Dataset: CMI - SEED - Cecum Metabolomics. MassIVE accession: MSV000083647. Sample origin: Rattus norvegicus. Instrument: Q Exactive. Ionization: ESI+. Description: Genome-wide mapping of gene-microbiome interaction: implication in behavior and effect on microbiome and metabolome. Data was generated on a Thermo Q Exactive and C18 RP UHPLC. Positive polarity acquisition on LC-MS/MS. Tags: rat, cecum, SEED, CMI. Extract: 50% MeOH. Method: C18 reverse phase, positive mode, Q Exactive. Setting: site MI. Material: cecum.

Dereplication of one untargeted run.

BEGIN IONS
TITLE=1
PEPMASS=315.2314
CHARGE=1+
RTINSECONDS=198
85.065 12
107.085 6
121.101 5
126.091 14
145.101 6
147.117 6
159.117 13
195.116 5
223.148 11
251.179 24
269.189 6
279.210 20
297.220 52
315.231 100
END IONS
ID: Ion formula C21H31O2+; adduct and structure open. Likely class: Steroids and steroid derivatives. (p = 1.00).
Peaks:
- 315.231 C21H31O2+ (precursor)
- 297.220 C21H29O+
- 279.210 C21H27+
- 269.189 C19H25O+
- 251.179 C19H23+
- 159.117 C12H15+
- 147.117 C11H15+
- 145.101 C11H13+
- 121.101 C9H13+
- 107.085 C8H11+
- 85.065 C5H9O+
Chance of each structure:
- 7-Dehydropregnenolone, CC(=O)C1CCC2C3=CC=C4CC(O)CCC4(C)C3CCC12C as [M+H]+ (0.23)
- Alfaxalone, CC(=O)C1CCC2C3CCC4CC(O)CCC4(C)C3C(=O)CC12C as [M+H-H2O]+ (0.14)
- 7alpha-hydroxypregnenolone, CC(=O)C1CCC2C3C(O)C=C4CC(O)CCC4(C)C3CCC12C as [M+H-H2O]+ (0.03)
- other (0.60)

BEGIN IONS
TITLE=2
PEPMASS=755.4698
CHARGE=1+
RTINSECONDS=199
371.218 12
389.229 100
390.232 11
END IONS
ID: Ion formula C42H68NaO10+; adduct and structure open. Likely class: Fatty Acyls. (p = 0.95).
Peaks:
- 389.229 C21H34NaO5+
- 371.218 C21H32NaO4+

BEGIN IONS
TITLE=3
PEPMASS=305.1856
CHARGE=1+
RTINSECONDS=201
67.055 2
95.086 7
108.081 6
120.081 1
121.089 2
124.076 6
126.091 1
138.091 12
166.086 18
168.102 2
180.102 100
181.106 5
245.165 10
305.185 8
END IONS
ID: Ion formula C17H25N2O3+; adduct and structure open. (p = 0.98).
Peaks:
- 305.185 C17H25N2O3+ (precursor)
- 245.165 C15H21N2O+
- 180.102 C10H14NO2+
- 166.086 C9H12NO2+
- 138.091 C8H12NO+
- 124.076 C7H10NO+
- 108.081 C7H10N+
- 95.086 C7H11+

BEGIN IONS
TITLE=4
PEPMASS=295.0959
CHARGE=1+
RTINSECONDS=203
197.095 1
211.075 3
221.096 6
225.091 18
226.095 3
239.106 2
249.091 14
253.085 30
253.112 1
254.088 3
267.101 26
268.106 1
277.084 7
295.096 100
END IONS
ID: Ion formula C18H15O4+; adduct and structure open. (p = 1.00).
Peaks:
- 295.096 C18H15O4+ (precursor)
- 267.101 C17H15O3+
- 253.085 C16H13O3+
- 249.091 C17H13O2+
- 239.106 C16H15O2+
- 225.091 C15H13O2+
- 221.096 C16H13O+
- 211.075 C14H11O2+
- 197.095 C14H13O+

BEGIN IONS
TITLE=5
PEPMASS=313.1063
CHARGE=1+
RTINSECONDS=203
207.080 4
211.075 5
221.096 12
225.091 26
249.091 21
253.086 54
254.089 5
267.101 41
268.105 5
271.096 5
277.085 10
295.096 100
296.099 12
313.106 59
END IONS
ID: Ion C18H17O5+, likely [M+H]+ of C18H16O5; structure open. (p = 0.90).
Peaks:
- 313.106 C18H17O5+ (precursor)
- 295.096 C18H15O4+
- 277.085 C18H13O3+
- 271.096 C16H15O4+
- 267.101 C17H15O3+
- 253.086 C16H13O3+
- 249.091 C17H13O2+
- 225.091 C15H13O2+
- 221.096 C16H13O+
- 211.075 C14H11O2+
- 207.080 C15H11O+

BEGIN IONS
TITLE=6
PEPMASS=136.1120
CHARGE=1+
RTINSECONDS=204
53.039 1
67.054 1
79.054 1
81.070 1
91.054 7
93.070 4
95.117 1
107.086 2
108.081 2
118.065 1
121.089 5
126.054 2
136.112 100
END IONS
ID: Ion formula C9H14N+; adduct and structure open. (p = 1.00).
Peaks:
- 136.112 C9H14N+ (precursor)
- 121.089 C8H11N+•
- 108.081 C7H10N+
- 107.086 C8H11+
- 93.070 C7H9+
- 91.054 C7H7+
- 81.070 C6H9+
- 79.054 C6H7+
- 67.054 C5H7+
- 53.039 C4H5+

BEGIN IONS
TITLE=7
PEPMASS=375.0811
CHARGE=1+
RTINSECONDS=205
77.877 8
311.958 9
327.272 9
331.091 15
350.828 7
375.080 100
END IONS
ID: Not annotated.

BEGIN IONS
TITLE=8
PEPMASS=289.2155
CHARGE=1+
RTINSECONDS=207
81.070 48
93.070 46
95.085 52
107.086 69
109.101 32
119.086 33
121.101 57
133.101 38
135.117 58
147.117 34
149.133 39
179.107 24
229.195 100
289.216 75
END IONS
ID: Ion formula C19H29O2+; adduct and structure open. (p = 1.00).
Peaks:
- 289.216 C19H29O2+ (precursor)
- 229.195 C17H25+
- 179.107 C11H15O2+
- 149.133 C11H17+
- 147.117 C11H15+
- 135.117 C10H15+
- 133.101 C10H13+
- 121.101 C9H13+
- 119.086 C9H11+
- 109.101 C8H13+
- 107.086 C8H11+
- 95.085 C7H11+
- 93.070 C7H9+
- 81.070 C6H9+

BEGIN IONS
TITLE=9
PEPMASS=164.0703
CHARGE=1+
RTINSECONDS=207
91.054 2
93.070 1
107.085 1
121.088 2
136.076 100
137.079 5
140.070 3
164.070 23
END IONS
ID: Ion formula C9H10NO2+; adduct and structure open. (p = 0.99).
Peaks:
- 164.070 C9H10NO2+ (precursor)
- 136.076 C8H10NO+

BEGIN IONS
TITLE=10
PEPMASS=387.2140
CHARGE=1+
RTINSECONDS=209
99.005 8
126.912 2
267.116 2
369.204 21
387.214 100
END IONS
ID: Ion formula C21H32NaO5+; adduct and structure open. (p = 0.95).
Peaks:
- 387.214 C21H32NaO5+ (precursor)
- 369.204 C21H30NaO4+
- 99.005 C2H4NaO3+

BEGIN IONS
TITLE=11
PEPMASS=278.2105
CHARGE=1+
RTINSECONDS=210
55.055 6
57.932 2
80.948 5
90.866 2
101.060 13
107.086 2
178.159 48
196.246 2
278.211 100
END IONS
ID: Ion formula C17H28NO2+; adduct and structure open. (p = 1.00).
Peaks:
- 278.211 C17H28NO2+ (precursor)
- 178.159 C12H20N+
- 107.086 C8H11+
- 101.060 C5H9O2+
- 55.055 C4H7+

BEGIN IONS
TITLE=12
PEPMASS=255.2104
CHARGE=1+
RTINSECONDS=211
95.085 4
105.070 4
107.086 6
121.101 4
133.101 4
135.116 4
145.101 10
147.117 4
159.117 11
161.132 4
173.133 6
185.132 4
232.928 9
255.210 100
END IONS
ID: Ion formula C19H27+; adduct and structure open. (p = 1.00).
Peaks:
- 255.210 C19H27+ (precursor)
- 185.132 C14H17+
- 173.133 C13H17+
- 161.132 C12H17+
- 159.117 C12H15+
- 147.117 C11H15+
- 145.101 C11H13+
- 135.116 C10H15+
- 133.101 C10H13+
- 121.101 C9H13+
- 107.086 C8H11+
- 105.070 C8H9+
- 95.085 C7H11+
Chance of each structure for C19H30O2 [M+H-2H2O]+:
- CC12C=CCC1C1C(O)CC3CC(O)CCC3(C)C1CC2 (0.08)
- CC12C=CC3C(CCC4CC(O)CCC43C)C1CCC2O (0.05)
- Cetadiol, CC12CCC3C(CC=C4CC(O)CCC43C)C1CC(O)C2 (0.03)
- other (0.84)

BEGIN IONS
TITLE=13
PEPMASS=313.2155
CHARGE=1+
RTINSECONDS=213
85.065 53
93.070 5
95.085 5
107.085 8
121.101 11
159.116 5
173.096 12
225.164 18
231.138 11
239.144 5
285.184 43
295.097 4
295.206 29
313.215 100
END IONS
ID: Ion formula C21H29O2+; adduct and structure open. Likely class: Steroids and steroid derivatives. (p = 1.00).
Peaks:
- 313.215 C21H29O2+ (precursor)
- 295.206 C21H27O+
- 285.184 C19H25O2+
- 231.138 C15H19O2+
- 225.164 C17H21+
- 173.096 C12H13O+
- 159.116 C12H15+
- 121.101 C9H13+
- 107.085 C8H11+
- 95.085 C7H11+
- 93.070 C7H9+
- 85.065 C5H9O+

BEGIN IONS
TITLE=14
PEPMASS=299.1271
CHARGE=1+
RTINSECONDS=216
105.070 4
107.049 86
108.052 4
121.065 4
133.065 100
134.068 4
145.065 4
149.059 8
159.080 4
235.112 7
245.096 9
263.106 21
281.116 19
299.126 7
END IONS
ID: [M+H]+, C18H18O4, O=C1OCC(Cc2cccc(O)c2)C1Cc1cccc(O)c1, Enterolactone [level 2] A positional isomer or stereoisomer could give the same spectrum.
Peaks:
- 299.126 C18H19O4+ (precursor)
- 281.116 C18H17O3+
- 263.106 C18H15O2+
- 245.096 C18H13O+
- 235.112 C17H15O+
- 159.080 C11H11O+
- 149.059 C9H9O2+
- 145.065 C10H9O+
- 133.065 C9H9O+
- 121.065 C8H9O+
- 107.049 C7H7O+ from *Cc1cccc(O)c1
- 105.070 C8H9+

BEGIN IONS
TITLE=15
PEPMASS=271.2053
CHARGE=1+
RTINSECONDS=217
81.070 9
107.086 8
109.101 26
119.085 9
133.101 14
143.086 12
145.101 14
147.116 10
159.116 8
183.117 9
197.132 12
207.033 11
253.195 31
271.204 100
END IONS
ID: Ion formula C19H27O+; adduct and structure open. Likely class: Steroids and steroid derivatives. (p = 1.00).
Peaks:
- 271.204 C19H27O+ (precursor)
- 253.195 C19H25+
- 197.132 C15H17+
- 183.117 C14H15+
- 159.116 C12H15+
- 147.116 C11H15+
- 145.101 C11H13+
- 143.086 C11H11+
- 133.101 C10H13+
- 119.085 C9H11+
- 109.101 C8H13+
- 107.086 C8H11+
- 81.070 C6H9+
Chance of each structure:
- CC12CCC(O)CC1=CC=C1C2CCC2(C)C(O)CCC12 as [M+H-H2O]+ (0.26)
- CC12CCC3C(=CC=C4CCCCC43C)C1CCC2=O as [M+H]+ (0.09)
- CC12CCC3C(=C1CCC(O)C2)CCC1(C)C(=O)CCC31 as [M+H-H2O]+ (0.04)
- other (0.61)

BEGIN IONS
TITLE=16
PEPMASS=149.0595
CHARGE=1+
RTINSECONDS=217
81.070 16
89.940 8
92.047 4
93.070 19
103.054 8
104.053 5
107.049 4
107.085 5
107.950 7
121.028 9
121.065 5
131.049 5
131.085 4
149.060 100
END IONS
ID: Ion formula C9H9O2+; adduct and structure open. (p = 0.99).
Peaks:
- 149.060 C9H9O2+ (precursor)
- 131.049 C9H7O+
- 121.065 C8H9O+
- 121.028 C7H5O2+
- 107.049 C7H7O+
- 103.054 C8H7+
- 93.070 C7H9+

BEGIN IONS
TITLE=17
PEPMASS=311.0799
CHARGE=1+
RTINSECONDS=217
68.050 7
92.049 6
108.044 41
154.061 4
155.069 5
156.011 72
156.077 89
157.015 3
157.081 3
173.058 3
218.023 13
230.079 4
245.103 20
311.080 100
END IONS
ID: Sulfadimethoxine, C12H14N4O4S, [M+H]+, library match (level 2). SMILES COc1cc(NS(=O)(=O)c2ccc(N)cc2)nc(OC)n1 The isomer Sulfadoxine (COc1ncnc(NS(=O)(=O)c2ccc(N)cc2)c1OC) fits about as well.
Peaks:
- 311.080 C12H15N4O4S+ (precursor)
- 245.103 C12H13N4O2+
- 218.023 C6H8N3O4S+
- 156.077 C6H10N3O2+
- 156.011 C6H6NO2S+
- 154.061 C6H8N3O2+
- 108.044 C6H6NO+
- 92.049 C6H6N+

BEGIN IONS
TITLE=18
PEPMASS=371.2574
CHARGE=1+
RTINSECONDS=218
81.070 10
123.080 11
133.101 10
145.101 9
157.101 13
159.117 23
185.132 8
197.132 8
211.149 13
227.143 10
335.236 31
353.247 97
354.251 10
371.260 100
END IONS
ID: No annotation.

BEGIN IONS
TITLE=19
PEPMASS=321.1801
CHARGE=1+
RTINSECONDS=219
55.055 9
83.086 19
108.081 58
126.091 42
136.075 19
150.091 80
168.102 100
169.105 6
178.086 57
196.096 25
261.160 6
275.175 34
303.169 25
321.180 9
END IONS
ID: Ion C17H25N2O4+, likely [M+H]+ of C17H24N2O4; structure open. (p = 0.92).
Peaks:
- 321.180 C17H25N2O4+ (precursor)
- 303.169 C17H23N2O3+
- 275.175 C16H23N2O2+
- 261.160 C15H21N2O2+
- 196.096 C10H14NO3+
- 178.086 C10H12NO2+
- 168.102 C9H14NO2+
- 150.091 C9H12NO+
- 136.075 C8H10NO+
- 126.091 C7H12NO+
- 108.081 C7H10N+
- 83.086 C6H11+
- 55.055 C4H7+

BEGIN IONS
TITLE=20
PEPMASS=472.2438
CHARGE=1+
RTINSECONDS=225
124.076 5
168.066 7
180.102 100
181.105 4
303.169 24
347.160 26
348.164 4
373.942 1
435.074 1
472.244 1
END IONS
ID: No annotation.

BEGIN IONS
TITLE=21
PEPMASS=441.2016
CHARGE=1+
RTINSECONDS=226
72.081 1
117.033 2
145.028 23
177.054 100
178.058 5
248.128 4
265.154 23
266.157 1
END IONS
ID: Putatively Diferuloyl putrescine (C24H28N2O6, [M+H]+): COc1cc(C=CC(=O)NCCCCNC(=O)C=Cc2ccc(O)c(OC)c2)ccc1O. Class: Benzenoids / Phenols.
Peaks:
- 265.154 C14H21N2O3+ from *NCCCCNC(=O)C=Cc1ccc(O)c(OC)c1
- 248.128 C14H18NO3+ from *CCCCNC(=O)C=Cc1ccc(O)c(OC)c1
- 177.054 C10H9O3+ feruloyl acylium
- 145.028 C9H5O2+
- 117.033 C8H5O+

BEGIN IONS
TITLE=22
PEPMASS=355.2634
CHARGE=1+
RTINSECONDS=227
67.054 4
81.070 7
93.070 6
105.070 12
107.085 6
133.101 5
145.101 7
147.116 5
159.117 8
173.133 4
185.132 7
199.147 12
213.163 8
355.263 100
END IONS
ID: Ion formula C24H35O2+; adduct and structure open. Likely class: Steroids and steroid derivatives. (p = 1.00).
Peaks:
- 355.263 C24H35O2+ (precursor)
- 213.163 C16H21+
- 199.147 C15H19+
- 185.132 C14H17+
- 159.117 C12H15+
- 147.116 C11H15+
- 145.101 C11H13+
- 133.101 C10H13+
- 107.085 C8H11+
- 105.070 C8H9+
- 93.070 C7H9+
- 81.070 C6H9+
- 67.054 C5H7+

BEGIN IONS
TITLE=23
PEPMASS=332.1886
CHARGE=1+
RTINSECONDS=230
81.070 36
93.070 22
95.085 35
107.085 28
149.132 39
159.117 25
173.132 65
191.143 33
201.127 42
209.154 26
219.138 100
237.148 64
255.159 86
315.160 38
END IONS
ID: Ion formula C16H30NO4S+; adduct and structure open. (p = 0.90).
Peaks:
- 255.159 C14H23O4+
- 237.148 C14H21O3+
- 219.138 C14H19O2+
- 209.154 C13H21O2+
- 201.127 C14H17O+
- 191.143 C13H19O+
- 173.132 C13H17+
- 159.117 C12H15+
- 149.132 C11H17+
- 107.085 C8H11+
- 95.085 C7H11+
- 93.070 C7H9+
- 81.070 C6H9+

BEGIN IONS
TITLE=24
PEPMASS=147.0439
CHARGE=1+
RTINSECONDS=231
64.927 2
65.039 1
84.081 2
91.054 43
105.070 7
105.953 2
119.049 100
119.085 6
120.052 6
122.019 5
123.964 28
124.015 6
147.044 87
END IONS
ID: Ion formula C9H7O2+; adduct and structure open. (p = 1.00).
Peaks:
- 147.044 C9H7O2+ (precursor)
- 119.049 C8H7O+
- 91.054 C7H7+

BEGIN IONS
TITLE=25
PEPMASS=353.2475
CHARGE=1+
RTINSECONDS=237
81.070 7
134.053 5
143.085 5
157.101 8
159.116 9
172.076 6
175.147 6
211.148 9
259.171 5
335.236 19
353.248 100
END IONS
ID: Tentative composition C24H33O2+. (p = 0.75).
Peaks:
- 353.248 C24H33O2+ (precursor)
- 335.236 C24H31O+
- 211.148 C16H19+
- 175.147 C13H19+
- 159.116 C12H15+
- 157.101 C12H13+
- 143.085 C11H11+
- 81.070 C6H9+

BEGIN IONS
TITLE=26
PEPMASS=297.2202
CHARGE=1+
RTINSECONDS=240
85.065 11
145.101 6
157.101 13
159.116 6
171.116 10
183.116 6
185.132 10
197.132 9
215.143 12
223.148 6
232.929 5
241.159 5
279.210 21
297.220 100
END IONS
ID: Ion formula C21H29O+; adduct and structure open. Likely class: Steroids and steroid derivatives. (p = 0.96).
Peaks:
- 297.220 C21H29O+ (precursor)
- 279.210 C21H27+
- 241.159 C17H21O+
- 223.148 C17H19+
- 215.143 C15H19O+
- 197.132 C15H17+
- 185.132 C14H17+
- 183.116 C14H15+
- 171.116 C13H15+
- 159.116 C12H15+
- 157.101 C12H13+
- 145.101 C11H13+
- 85.065 C5H9O+

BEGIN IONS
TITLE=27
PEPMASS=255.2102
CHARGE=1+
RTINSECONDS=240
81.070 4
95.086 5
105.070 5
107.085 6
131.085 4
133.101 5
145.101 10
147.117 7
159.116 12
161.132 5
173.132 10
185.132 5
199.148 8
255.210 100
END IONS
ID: Ion formula C19H27+; adduct and structure open. (p = 1.00).
Peaks:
- 255.210 C19H27+ (precursor)
- 199.148 C15H19+
- 185.132 C14H17+
- 173.132 C13H17+
- 161.132 C12H17+
- 159.116 C12H15+
- 147.117 C11H15+
- 145.101 C11H13+
- 133.101 C10H13+
- 131.085 C10H11+
- 107.085 C8H11+
- 105.070 C8H9+
- 95.086 C7H11+
- 81.070 C6H9+

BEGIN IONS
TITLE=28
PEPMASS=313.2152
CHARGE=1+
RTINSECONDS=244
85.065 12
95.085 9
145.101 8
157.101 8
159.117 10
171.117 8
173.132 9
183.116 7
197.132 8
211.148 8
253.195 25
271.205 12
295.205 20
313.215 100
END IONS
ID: Ion formula C21H29O2+; adduct and structure open. (p = 1.00).
Peaks:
- 313.215 C21H29O2+ (precursor)
- 295.205 C21H27O+
- 271.205 C19H27O+
- 253.195 C19H25+
- 211.148 C16H19+
- 197.132 C15H17+
- 183.116 C14H15+
- 173.132 C13H17+
- 171.117 C13H15+
- 159.117 C12H15+
- 157.101 C12H13+
- 145.101 C11H13+
- 95.085 C7H11+
- 85.065 C5H9O+

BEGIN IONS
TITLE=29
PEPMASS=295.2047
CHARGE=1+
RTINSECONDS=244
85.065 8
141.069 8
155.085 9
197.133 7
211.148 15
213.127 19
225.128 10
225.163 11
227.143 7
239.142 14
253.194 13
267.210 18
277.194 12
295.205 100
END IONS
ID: Ion formula C21H27O+; adduct and structure open. (p = 0.92).
Peaks:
- 295.205 C21H27O+ (precursor)
- 277.194 C21H25+
- 267.210 C20H27+
- 253.194 C19H25+
- 239.142 C17H19O+
- 227.143 C16H19O+
- 225.163 C17H21+
- 225.128 C16H17O+
- 213.127 C15H17O+
- 211.148 C16H19+
- 197.133 C15H17+
- 155.085 C12H11+
- 141.069 C11H9+
- 85.065 C5H9O+

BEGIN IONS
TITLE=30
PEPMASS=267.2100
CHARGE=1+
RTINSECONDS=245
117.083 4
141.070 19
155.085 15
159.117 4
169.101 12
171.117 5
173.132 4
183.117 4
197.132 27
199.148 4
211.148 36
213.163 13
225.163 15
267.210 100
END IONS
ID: Ion formula C20H27+; adduct and structure open. (p = 1.00) Possibly an in-source product of 29.
Peaks:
- 267.210 C20H27+ (precursor)
- 225.163 C17H21+
- 213.163 C16H21+
- 211.148 C16H19+
- 199.148 C15H19+
- 197.132 C15H17+
- 183.117 C14H15+
- 173.132 C13H17+
- 171.117 C13H15+
- 169.101 C13H13+
- 159.117 C12H15+
- 155.085 C12H11+
- 141.070 C11H9+

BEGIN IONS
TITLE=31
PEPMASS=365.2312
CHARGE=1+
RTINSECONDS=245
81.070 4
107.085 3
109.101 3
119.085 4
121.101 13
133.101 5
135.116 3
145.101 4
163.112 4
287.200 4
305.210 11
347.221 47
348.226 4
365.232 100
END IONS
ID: Ion formula C21H33O5+; adduct and structure open. (p = 1.00).
Peaks:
- 365.232 C21H33O5+ (precursor)
- 347.221 C21H31O4+
- 305.210 C19H29O3+
- 287.200 C19H27O2+
- 163.112 C11H15O+
- 145.101 C11H13+
- 135.116 C10H15+
- 133.101 C10H13+
- 121.101 C9H13+
- 119.085 C9H11+
- 109.101 C8H13+
- 107.085 C8H11+
- 81.070 C6H9+

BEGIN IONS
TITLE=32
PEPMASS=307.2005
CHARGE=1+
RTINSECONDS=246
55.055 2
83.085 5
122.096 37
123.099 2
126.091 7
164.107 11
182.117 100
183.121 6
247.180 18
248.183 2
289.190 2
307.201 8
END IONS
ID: Tentative composition C17H27N2O3+. (p = 0.51).
Peaks:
- 307.201 C17H27N2O3+ (precursor)
- 247.180 C15H23N2O+
- 182.117 C10H16NO2+
- 164.107 C10H14NO+
- 126.091 C7H12NO+
- 122.096 C8H12N+
- 83.085 C6H11+

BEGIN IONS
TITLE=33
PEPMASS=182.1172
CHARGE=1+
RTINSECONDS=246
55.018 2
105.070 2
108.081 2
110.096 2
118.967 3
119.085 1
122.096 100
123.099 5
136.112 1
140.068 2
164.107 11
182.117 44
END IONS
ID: Ion formula C10H16NO2+; adduct and structure open. (p = 1.00).
Peaks:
- 182.117 C10H16NO2+ (precursor)
- 164.107 C10H14NO+
- 122.096 C8H12N+
